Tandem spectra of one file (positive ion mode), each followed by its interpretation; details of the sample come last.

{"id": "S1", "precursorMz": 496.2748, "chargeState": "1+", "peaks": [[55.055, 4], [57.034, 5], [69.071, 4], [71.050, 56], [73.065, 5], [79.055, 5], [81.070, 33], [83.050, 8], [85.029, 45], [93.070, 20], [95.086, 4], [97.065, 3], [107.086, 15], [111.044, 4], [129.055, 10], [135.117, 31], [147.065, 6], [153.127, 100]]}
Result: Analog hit: 2-[(2E)-4-hydroxy-3,7-dimethylocta-2,6-dienoxy]-6-(hydroxymethyl)oxane-3,4,5-triol | CC(C)=CCC(O)C(C)=CCOC1OC(CO)C(O)C(O)C1O | [M+NH4]+ | delta +146.0579 | +C6H10O4. Formula C22H38O11, [M+NH4]+. Treat the relationship as a lead only. CE 27.5.
Peaks:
- 55.055 C4H7+
- 57.034 C3H5O+
- 69.071 C5H9+
- 71.050 C4H7O+
- 79.055 C6H7+
- 81.070 C6H9+
- 83.050 C5H7O+
- 85.029 C4H5O2+
- 93.070 C7H9+
- 95.086 C7H11+
- 97.065 C6H9O+
- 107.086 C8H11+
- 135.117 C10H15+
- 153.127 C10H17O+

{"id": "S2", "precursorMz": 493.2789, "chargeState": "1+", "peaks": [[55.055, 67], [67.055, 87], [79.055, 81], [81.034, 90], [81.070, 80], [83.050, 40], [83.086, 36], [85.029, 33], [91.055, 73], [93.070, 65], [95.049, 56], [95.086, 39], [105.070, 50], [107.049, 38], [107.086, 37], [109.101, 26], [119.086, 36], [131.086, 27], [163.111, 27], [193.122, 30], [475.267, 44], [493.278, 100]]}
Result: Ion formula probably C27H41O8+. Confidence 0.81. CE 27.5.
Peaks:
- 55.055 C4H7+
- 67.055 C5H7+
- 79.055 C6H7+
- 81.034 C5H5O+
- 81.070 C6H9+
- 83.050 C5H7O+
- 83.086 C6H11+
- 85.029 C4H5O2+
- 91.055 C7H7+
- 93.070 C7H9+
- 95.049 C6H7O+
- 95.086 C7H11+
- 105.070 C8H9+
- 107.049 C7H7O+
- 107.086 C8H11+
- 109.101 C8H13+
- 119.086 C9H11+
- 131.086 C10H11+
- 163.111 C11H15O+
- 193.122 C12H17O2+
- 475.267 C27H39O7+
- 493.278 C27H41O8+ (precursor)

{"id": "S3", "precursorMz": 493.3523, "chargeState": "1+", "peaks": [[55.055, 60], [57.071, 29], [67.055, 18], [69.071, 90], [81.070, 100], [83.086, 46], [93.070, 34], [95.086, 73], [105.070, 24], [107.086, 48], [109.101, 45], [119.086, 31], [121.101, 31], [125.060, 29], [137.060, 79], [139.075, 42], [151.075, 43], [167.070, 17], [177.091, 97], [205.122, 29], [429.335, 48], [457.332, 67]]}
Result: The ion is C29H49O6+. Confidence 0.98. CE 27.5.
Peaks:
- 55.055 C4H7+
- 57.071 C4H9+
- 67.055 C5H7+
- 69.071 C5H9+
- 81.070 C6H9+
- 83.086 C6H11+
- 93.070 C7H9+
- 95.086 C7H11+
- 105.070 C8H9+
- 107.086 C8H11+
- 109.101 C8H13+
- 119.086 C9H11+
- 121.101 C9H13+
- 125.060 C7H9O2+
- 137.060 C8H9O2+
- 139.075 C8H11O2+
- 151.075 C9H11O2+
- 167.070 C9H11O3+
- 177.091 C11H13O2+
- 205.122 C13H17O2+
- 429.335 C28H45O3+
- 457.332 C29H45O4+

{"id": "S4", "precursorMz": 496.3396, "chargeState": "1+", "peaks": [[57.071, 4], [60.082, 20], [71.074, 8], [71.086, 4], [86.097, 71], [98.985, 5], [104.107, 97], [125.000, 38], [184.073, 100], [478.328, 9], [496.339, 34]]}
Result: [M+H]+ of LPC 16:0, C24H50NO7P (rule-based lipid annotation). CE 27.5.
Peaks:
- 57.071 C4H9+
- 60.082 C3H10N+
- 71.086 C5H11+
- 86.097 C5H12N+
- 98.985 H4O4P+
- 104.107 C5H14NO+
- 125.000 C2H6O4P+
- 184.073 C5H15NO4P+
- 478.328 C24H49NO6P+
- 496.339 C24H51NO7P+ (precursor)

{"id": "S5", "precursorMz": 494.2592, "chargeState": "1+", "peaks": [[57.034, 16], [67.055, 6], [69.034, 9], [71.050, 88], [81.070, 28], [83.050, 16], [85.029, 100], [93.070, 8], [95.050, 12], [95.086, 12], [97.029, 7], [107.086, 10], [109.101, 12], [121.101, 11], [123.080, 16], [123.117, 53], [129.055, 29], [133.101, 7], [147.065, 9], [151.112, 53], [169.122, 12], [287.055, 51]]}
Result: Likely formula C22H36O11 ([M+NH4]+, ion C22H40NO11+). Confidence 0.96. CE 27.5.
Peaks:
- 57.034 C3H5O+
- 67.055 C5H7+
- 69.034 C4H5O+
- 71.050 C4H7O+
- 81.070 C6H9+
- 83.050 C5H7O+
- 85.029 C4H5O2+
- 93.070 C7H9+
- 95.050 C6H7O+
- 95.086 C7H11+
- 97.029 C5H5O2+
- 107.086 C8H11+
- 109.101 C8H13+
- 121.101 C9H13+
- 123.080 C8H11O+
- 123.117 C9H15+
- 129.055 C6H9O3+
- 133.101 C10H13+
- 147.065 C6H11O4+
- 151.112 C10H15O+
- 169.122 C10H17O2+
Candidates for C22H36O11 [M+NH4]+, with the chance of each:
- CC(C)=CCCC(C)=CC(=O)OC1OC(COC2OC(C)C(O)C(O)C2O)C(O)C(O)C1O, p=0.21
- other, p=0.79

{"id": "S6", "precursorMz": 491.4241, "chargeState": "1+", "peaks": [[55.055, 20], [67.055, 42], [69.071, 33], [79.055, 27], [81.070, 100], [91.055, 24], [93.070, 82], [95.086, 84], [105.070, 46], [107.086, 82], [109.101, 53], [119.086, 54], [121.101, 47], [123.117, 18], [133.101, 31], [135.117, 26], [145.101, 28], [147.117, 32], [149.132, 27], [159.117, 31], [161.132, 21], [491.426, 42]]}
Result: Precursor ion composition C35H55O+; no structure assigned. CE 27.5.
Peaks:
- 55.055 C4H7+
- 67.055 C5H7+
- 69.071 C5H9+
- 79.055 C6H7+
- 81.070 C6H9+
- 91.055 C7H7+
- 93.070 C7H9+
- 95.086 C7H11+
- 105.070 C8H9+
- 107.086 C8H11+
- 109.101 C8H13+
- 119.086 C9H11+
- 121.101 C9H13+
- 123.117 C9H15+
- 133.101 C10H13+
- 135.117 C10H15+
- 145.101 C11H13+
- 147.117 C11H15+
- 149.132 C11H17+
- 159.117 C12H15+
- 161.132 C12H17+
- 491.426 C35H55O+ (precursor)

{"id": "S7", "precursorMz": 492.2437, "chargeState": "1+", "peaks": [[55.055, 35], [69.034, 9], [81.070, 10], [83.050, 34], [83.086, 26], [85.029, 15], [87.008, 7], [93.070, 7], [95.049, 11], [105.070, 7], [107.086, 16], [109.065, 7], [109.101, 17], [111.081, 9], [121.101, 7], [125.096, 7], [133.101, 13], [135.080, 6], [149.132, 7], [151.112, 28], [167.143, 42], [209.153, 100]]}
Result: Likely formula C22H34O11 ([M+NH4]+, ion C22H38NO11+). Confidence 0.93. CE 27.5.
Peaks:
- 55.055 C4H7+
- 69.034 C4H5O+
- 81.070 C6H9+
- 83.050 C5H7O+
- 83.086 C6H11+
- 85.029 C4H5O2+
- 87.008 C3H3O3+
- 93.070 C7H9+
- 95.049 C6H7O+
- 105.070 C8H9+
- 107.086 C8H11+
- 109.065 C7H9O+
- 109.101 C8H13+
- 111.081 C7H11O+
- 121.101 C9H13+
- 125.096 C8H13O+
- 133.101 C10H13+
- 135.080 C9H11O+
- 149.132 C11H17+
- 151.112 C10H15O+
- 167.143 C11H19O+
- 209.153 C13H21O2+

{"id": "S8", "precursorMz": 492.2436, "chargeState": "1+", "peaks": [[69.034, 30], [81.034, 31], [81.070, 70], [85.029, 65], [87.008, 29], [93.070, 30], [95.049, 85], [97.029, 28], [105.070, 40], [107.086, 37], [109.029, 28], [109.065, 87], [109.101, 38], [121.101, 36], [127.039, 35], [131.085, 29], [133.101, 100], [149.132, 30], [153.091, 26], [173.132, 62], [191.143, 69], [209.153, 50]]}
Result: Likely formula C22H34O11 ([M+NH4]+, ion C22H38NO11+). Confidence 0.98. CE 27.5.
Peaks:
- 69.034 C4H5O+
- 81.034 C5H5O+
- 81.070 C6H9+
- 85.029 C4H5O2+
- 87.008 C3H3O3+
- 93.070 C7H9+
- 95.049 C6H7O+
- 97.029 C5H5O2+
- 105.070 C8H9+
- 107.086 C8H11+
- 109.029 C6H5O2+
- 109.065 C7H9O+
- 109.101 C8H13+
- 121.101 C9H13+
- 127.039 C6H7O3+
- 131.085 C10H11+
- 133.101 C10H13+
- 149.132 C11H17+
- 153.091 C9H13O2+
- 173.132 C13H17+
- 191.143 C13H19O+
- 209.153 C13H21O2+

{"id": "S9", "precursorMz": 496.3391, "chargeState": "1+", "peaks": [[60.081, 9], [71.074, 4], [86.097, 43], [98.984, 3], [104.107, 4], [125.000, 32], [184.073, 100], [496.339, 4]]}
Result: lysophosphatidylcholine; LPC 16:0; C24H50NO7P; [M+H]+. CE 27.5.
Peaks:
- 60.081 C3H10N+
- 86.097 C5H12N+
- 125.000 C2H6O4P+
- 184.073 C5H15NO4P+
- 496.339 C24H51NO7P+ (precursor)

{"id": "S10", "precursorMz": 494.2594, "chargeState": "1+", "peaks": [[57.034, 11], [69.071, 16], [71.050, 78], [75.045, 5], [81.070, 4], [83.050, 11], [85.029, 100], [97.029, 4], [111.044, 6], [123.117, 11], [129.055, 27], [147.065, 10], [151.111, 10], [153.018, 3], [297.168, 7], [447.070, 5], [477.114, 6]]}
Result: Likely formula C22H36O11 ([M+NH4]+, ion C22H40NO11+). Confidence 0.99. CE 27.5.
Peaks:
- 57.034 C3H5O+
- 69.071 C5H9+
- 71.050 C4H7O+
- 75.045 C3H7O2+
- 83.050 C5H7O+
- 85.029 C4H5O2+
- 111.044 C6H7O2+
- 123.117 C9H15+
- 129.055 C6H9O3+
- 147.065 C6H11O4+
- 151.111 C10H15O+
Candidates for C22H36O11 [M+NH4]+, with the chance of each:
- CC(C)=CCCC(C)=CC(=O)OC1OC(COC2OC(C)C(O)C(O)C2O)C(O)C(O)C1O, p=0.22
- other, p=0.78

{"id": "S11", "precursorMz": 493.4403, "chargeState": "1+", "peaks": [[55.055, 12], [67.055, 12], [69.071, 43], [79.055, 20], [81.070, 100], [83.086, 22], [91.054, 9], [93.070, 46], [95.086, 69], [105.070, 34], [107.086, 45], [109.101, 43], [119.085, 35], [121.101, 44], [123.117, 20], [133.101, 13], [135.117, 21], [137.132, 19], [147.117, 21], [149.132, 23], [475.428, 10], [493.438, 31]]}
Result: The ion is C35H57O+. Class: Prenol lipids. Confidence 0.97. CE 27.5.
Peaks:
- 55.055 C4H7+
- 67.055 C5H7+
- 69.071 C5H9+
- 79.055 C6H7+
- 81.070 C6H9+
- 83.086 C6H11+
- 91.054 C7H7+
- 93.070 C7H9+
- 95.086 C7H11+
- 105.070 C8H9+
- 107.086 C8H11+
- 109.101 C8H13+
- 119.085 C9H11+
- 121.101 C9H13+
- 123.117 C9H15+
- 133.101 C10H13+
- 135.117 C10H15+
- 137.132 C10H17+
- 147.117 C11H15+
- 149.132 C11H17+
- 493.438 C35H57O+ (precursor)

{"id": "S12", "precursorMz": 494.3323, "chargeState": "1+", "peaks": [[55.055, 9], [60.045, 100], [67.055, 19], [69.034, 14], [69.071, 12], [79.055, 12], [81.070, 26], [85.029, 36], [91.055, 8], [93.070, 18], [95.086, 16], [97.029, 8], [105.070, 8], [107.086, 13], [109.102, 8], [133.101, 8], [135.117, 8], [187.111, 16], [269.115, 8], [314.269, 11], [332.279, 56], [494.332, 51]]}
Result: Likely formula C24H47NO9 ([M+H]+, ion C24H48NO9+). Class: Fatty Acyls. Confidence 0.95. CE 27.5.
Peaks:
- 55.055 C4H7+
- 60.045 C2H6NO+
- 67.055 C5H7+
- 69.034 C4H5O+
- 69.071 C5H9+
- 79.055 C6H7+
- 81.070 C6H9+
- 85.029 C4H5O2+
- 91.055 C7H7+
- 93.070 C7H9+
- 95.086 C7H11+
- 97.029 C5H5O2+
- 105.070 C8H9+
- 107.086 C8H11+
- 109.102 C8H13+
- 133.101 C10H13+
- 135.117 C10H15+
- 187.111 C13H15O+
- 314.269 C18H36NO3+
- 332.279 C18H38NO4+
- 494.332 C24H48NO9+ (precursor)

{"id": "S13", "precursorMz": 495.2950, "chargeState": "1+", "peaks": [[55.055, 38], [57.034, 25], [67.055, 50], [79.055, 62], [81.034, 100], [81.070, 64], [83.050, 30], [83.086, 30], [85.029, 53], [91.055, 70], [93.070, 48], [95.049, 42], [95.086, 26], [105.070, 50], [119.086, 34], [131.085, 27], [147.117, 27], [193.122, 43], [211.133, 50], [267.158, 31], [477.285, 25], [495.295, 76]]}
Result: Ion formula probably C27H43O8+. Confidence 0.83. CE 27.5.
Peaks:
- 55.055 C4H7+
- 57.034 C3H5O+
- 67.055 C5H7+
- 79.055 C6H7+
- 81.034 C5H5O+
- 81.070 C6H9+
- 83.050 C5H7O+
- 83.086 C6H11+
- 85.029 C4H5O2+
- 91.055 C7H7+
- 93.070 C7H9+
- 95.049 C6H7O+
- 95.086 C7H11+
- 105.070 C8H9+
- 119.086 C9H11+
- 131.085 C10H11+
- 147.117 C11H15+
- 193.122 C12H17O2+
- 211.133 C12H19O3+
- 267.158 C15H23O4+
- 477.285 C27H41O7+
- 495.295 C27H43O8+ (precursor)

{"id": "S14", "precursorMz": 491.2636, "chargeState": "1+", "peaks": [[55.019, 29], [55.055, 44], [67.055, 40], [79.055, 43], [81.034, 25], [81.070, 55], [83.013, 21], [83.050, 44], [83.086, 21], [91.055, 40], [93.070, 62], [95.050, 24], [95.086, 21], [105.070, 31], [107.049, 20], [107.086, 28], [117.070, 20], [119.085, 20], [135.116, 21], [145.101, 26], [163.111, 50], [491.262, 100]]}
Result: Formula only (level 4): C27H38O8, [M+H]+. CE 27.5.
Peaks:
- 55.019 C3H3O+
- 55.055 C4H7+
- 67.055 C5H7+
- 79.055 C6H7+
- 81.034 C5H5O+
- 81.070 C6H9+
- 83.013 C4H3O2+
- 83.050 C5H7O+
- 83.086 C6H11+
- 91.055 C7H7+
- 93.070 C7H9+
- 95.050 C6H7O+
- 95.086 C7H11+
- 105.070 C8H9+
- 107.049 C7H7O+
- 107.086 C8H11+
- 117.070 C9H9+
- 119.085 C9H11+
- 135.116 C10H15+
- 145.101 C11H13+
- 163.111 C11H15O+
- 491.262 C27H39O8+ (precursor)

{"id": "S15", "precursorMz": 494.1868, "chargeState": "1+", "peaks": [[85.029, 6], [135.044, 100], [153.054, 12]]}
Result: Likely formula C20H28O13 ([M+NH4]+, ion C20H32NO13+). Confidence 0.98. CE 27.5.
Peaks:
- 85.029 C4H5O2+
- 135.044 C8H7O2+
- 153.054 C8H9O3+

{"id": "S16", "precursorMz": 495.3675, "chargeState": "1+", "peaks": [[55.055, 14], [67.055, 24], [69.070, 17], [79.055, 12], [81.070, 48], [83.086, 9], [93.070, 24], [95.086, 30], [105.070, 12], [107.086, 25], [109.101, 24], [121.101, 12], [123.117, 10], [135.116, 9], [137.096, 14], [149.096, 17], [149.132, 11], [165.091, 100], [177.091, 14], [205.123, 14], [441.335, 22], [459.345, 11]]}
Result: Likely formula C29H50O6 ([M+H]+, ion C29H51O6+). Class: Prenol lipids. Confidence 0.93. CE 27.5.
Peaks:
- 55.055 C4H7+
- 67.055 C5H7+
- 69.070 C5H9+
- 79.055 C6H7+
- 81.070 C6H9+
- 83.086 C6H11+
- 93.070 C7H9+
- 95.086 C7H11+
- 105.070 C8H9+
- 107.086 C8H11+
- 109.101 C8H13+
- 121.101 C9H13+
- 123.117 C9H15+
- 135.116 C10H15+
- 137.096 C9H13O+
- 149.096 C10H13O+
- 149.132 C11H17+
- 165.091 C10H13O2+
- 177.091 C11H13O2+
- 205.123 C13H17O2+
- 441.335 C29H45O3+

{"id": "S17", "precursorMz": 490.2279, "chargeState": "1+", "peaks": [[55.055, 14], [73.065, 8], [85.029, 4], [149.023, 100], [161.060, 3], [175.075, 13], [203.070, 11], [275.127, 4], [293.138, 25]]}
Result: Likely formula C22H32O11 ([M+NH4]+, ion C22H36NO11+). Confidence 0.99. CE 27.5.
Peaks:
- 55.055 C4H7+
- 73.065 C4H9O+
- 85.029 C4H5O2+
- 149.023 C8H5O3+
- 175.075 C11H11O2+
- 203.070 C12H11O3+
- 293.138 C16H21O5+

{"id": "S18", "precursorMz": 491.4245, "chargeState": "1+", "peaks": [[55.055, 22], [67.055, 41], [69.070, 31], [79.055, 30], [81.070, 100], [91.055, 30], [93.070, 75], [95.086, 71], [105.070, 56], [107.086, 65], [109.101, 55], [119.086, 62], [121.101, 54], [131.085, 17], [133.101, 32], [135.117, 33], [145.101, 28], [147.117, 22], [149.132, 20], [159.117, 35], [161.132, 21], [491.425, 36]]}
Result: Formula only (level 4): ion C35H55O+; adduct uncertain. CE 27.5.
Peaks:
- 55.055 C4H7+
- 67.055 C5H7+
- 69.070 C5H9+
- 79.055 C6H7+
- 81.070 C6H9+
- 91.055 C7H7+
- 93.070 C7H9+
- 95.086 C7H11+
- 105.070 C8H9+
- 107.086 C8H11+
- 109.101 C8H13+
- 119.086 C9H11+
- 121.101 C9H13+
- 131.085 C10H11+
- 133.101 C10H13+
- 135.117 C10H15+
- 145.101 C11H13+
- 147.117 C11H15+
- 149.132 C11H17+
- 159.117 C12H15+
- 161.132 C12H17+
- 491.425 C35H55O+ (precursor)

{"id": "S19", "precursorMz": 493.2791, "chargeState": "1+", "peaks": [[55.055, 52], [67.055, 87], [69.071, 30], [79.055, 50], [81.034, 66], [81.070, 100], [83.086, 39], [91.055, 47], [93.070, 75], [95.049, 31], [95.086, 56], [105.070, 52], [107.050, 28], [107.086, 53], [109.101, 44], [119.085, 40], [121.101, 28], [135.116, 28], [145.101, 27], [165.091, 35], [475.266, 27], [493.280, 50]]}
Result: Ion formula probably C27H41O8+. Confidence 0.81. CE 27.5.
Peaks:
- 55.055 C4H7+
- 67.055 C5H7+
- 69.071 C5H9+
- 79.055 C6H7+
- 81.034 C5H5O+
- 81.070 C6H9+
- 83.086 C6H11+
- 91.055 C7H7+
- 93.070 C7H9+
- 95.049 C6H7O+
- 95.086 C7H11+
- 105.070 C8H9+
- 107.050 C7H7O+
- 107.086 C8H11+
- 109.101 C8H13+
- 119.085 C9H11+
- 121.101 C9H13+
- 135.116 C10H15+
- 145.101 C11H13+
- 165.091 C10H13O2+
- 493.280 C27H41O8+ (precursor)

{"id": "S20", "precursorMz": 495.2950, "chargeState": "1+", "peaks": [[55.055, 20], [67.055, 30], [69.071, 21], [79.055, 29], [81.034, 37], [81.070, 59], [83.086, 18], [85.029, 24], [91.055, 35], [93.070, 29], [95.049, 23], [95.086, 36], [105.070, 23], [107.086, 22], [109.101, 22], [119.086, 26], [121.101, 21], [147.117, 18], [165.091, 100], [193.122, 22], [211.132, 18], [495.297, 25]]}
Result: The ion is C27H43O8+. Confidence 0.95. CE 27.5.
Peaks:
- 55.055 C4H7+
- 67.055 C5H7+
- 69.071 C5H9+
- 79.055 C6H7+
- 81.034 C5H5O+
- 81.070 C6H9+
- 83.086 C6H11+
- 85.029 C4H5O2+
- 91.055 C7H7+
- 93.070 C7H9+
- 95.049 C6H7O+
- 95.086 C7H11+
- 105.070 C8H9+
- 107.086 C8H11+
- 109.101 C8H13+
- 119.086 C9H11+
- 121.101 C9H13+
- 147.117 C11H15+
- 165.091 C10H13O2+
- 193.122 C12H17O2+
- 211.132 C12H19O3+
- 495.297 C27H43O8+ (precursor)

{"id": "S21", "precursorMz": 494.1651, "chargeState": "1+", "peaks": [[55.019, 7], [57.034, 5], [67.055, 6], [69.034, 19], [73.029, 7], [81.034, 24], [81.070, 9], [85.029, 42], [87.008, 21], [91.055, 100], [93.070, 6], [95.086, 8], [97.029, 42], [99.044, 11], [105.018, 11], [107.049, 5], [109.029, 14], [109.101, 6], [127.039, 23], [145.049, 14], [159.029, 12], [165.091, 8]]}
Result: Likely formula C23H24O11 ([M+NH4]+, ion C23H28NO11+). Confidence 0.93. CE 27.5.
Peaks:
- 55.019 C3H3O+
- 57.034 C3H5O+
- 67.055 C5H7+
- 69.034 C4H5O+
- 73.029 C3H5O2+
- 81.034 C5H5O+
- 81.070 C6H9+
- 85.029 C4H5O2+
- 87.008 C3H3O3+
- 91.055 C7H7+
- 93.070 C7H9+
- 95.086 C7H11+
- 97.029 C5H5O2+
- 99.044 C5H7O2+
- 105.018 C3H5O4+
- 107.049 C7H7O+
- 109.029 C6H5O2+
- 109.101 C8H13+
- 127.039 C6H7O3+
- 145.049 C6H9O4+
- 159.029 C6H7O5+
- 165.091 C10H13O2+

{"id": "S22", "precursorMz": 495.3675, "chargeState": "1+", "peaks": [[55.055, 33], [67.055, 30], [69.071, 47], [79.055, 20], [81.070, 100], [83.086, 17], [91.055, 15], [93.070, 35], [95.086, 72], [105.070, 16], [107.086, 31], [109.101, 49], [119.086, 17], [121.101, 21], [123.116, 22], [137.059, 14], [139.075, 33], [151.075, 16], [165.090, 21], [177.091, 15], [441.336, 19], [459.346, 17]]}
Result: Likely formula C29H50O6 ([M+H]+, ion C29H51O6+). Class: Prenol lipids. Confidence 0.87. CE 27.5.
Peaks:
- 55.055 C4H7+
- 67.055 C5H7+
- 69.071 C5H9+
- 79.055 C6H7+
- 81.070 C6H9+
- 83.086 C6H11+
- 91.055 C7H7+
- 93.070 C7H9+
- 95.086 C7H11+
- 105.070 C8H9+
- 107.086 C8H11+
- 109.101 C8H13+
- 119.086 C9H11+
- 121.101 C9H13+
- 123.116 C9H15+
- 137.059 C8H9O2+
- 139.075 C8H11O2+
- 151.075 C9H11O2+
- 165.090 C10H13O2+
- 177.091 C11H13O2+
- 441.336 C29H45O3+
- 459.346 C29H47O4+

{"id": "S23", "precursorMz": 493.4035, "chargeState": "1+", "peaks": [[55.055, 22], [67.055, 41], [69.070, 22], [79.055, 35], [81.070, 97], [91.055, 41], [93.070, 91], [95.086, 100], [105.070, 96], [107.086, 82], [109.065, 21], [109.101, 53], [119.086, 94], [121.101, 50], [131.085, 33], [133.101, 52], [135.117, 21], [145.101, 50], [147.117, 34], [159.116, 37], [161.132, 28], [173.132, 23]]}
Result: The ion is C34H53O2+. Confidence 0.99. CE 27.5.
Peaks:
- 55.055 C4H7+
- 67.055 C5H7+
- 69.070 C5H9+
- 79.055 C6H7+
- 81.070 C6H9+
- 91.055 C7H7+
- 93.070 C7H9+
- 95.086 C7H11+
- 105.070 C8H9+
- 107.086 C8H11+
- 109.065 C7H9O+
- 109.101 C8H13+
- 119.086 C9H11+
- 121.101 C9H13+
- 131.085 C10H11+
- 133.101 C10H13+
- 135.117 C10H15+
- 145.101 C11H13+
- 147.117 C11H15+
- 159.116 C12H15+
- 161.132 C12H17+
- 173.132 C13H17+

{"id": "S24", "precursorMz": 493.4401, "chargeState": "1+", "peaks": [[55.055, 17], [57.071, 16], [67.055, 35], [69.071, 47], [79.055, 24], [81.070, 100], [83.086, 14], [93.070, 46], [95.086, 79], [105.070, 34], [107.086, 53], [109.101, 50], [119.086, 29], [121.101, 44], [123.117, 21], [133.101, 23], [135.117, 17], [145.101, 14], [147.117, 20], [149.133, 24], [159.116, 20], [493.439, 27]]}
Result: The ion is C35H57O+. Class: Prenol lipids. Confidence 0.97. CE 27.5.
Peaks:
- 55.055 C4H7+
- 57.071 C4H9+
- 67.055 C5H7+
- 69.071 C5H9+
- 79.055 C6H7+
- 81.070 C6H9+
- 83.086 C6H11+
- 93.070 C7H9+
- 95.086 C7H11+
- 105.070 C8H9+
- 107.086 C8H11+
- 109.101 C8H13+
- 119.086 C9H11+
- 121.101 C9H13+
- 123.117 C9H15+
- 133.101 C10H13+
- 135.117 C10H15+
- 145.101 C11H13+
- 147.117 C11H15+
- 149.133 C11H17+
- 159.116 C12H15+
- 493.439 C35H57O+ (precursor)

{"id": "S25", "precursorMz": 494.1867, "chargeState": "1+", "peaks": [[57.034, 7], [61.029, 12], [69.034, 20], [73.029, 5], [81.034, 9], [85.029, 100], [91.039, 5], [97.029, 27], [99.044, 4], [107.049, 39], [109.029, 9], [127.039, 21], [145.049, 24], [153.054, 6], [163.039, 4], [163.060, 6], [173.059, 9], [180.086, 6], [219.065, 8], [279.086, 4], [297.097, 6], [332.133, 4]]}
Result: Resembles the [M+NH4]+ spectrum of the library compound (C=CCc1ccc(OC2OC(COC3OC(CO)C(O)C(O)C3O)C(O)C(O)C2O)c(O)c1, m/z 492.2076); the precursor differs by +O -CH2. Ion C20H32NO13+, neutral C20H28O13. The link is tentative. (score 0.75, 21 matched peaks). CE 27.5.
Peaks:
- 57.034 C3H5O+
- 61.029 C2H5O2+
- 69.034 C4H5O+
- 73.029 C3H5O2+
- 81.034 C5H5O+
- 85.029 C4H5O2+
- 91.039 C3H7O3+
- 97.029 C5H5O2+
- 99.044 C5H7O2+
- 107.049 C7H7O+
- 109.029 C6H5O2+
- 127.039 C6H7O3+
- 145.049 C6H9O4+
- 153.054 C8H9O3+
- 163.060 C6H11O5+
- 180.086 C6H14NO5+

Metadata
Source given for the study: Cercis glabra
Instrument: Q Exactive
Project: Reference metabolome of Cercis glabra, several tissues, redundant spectra removed
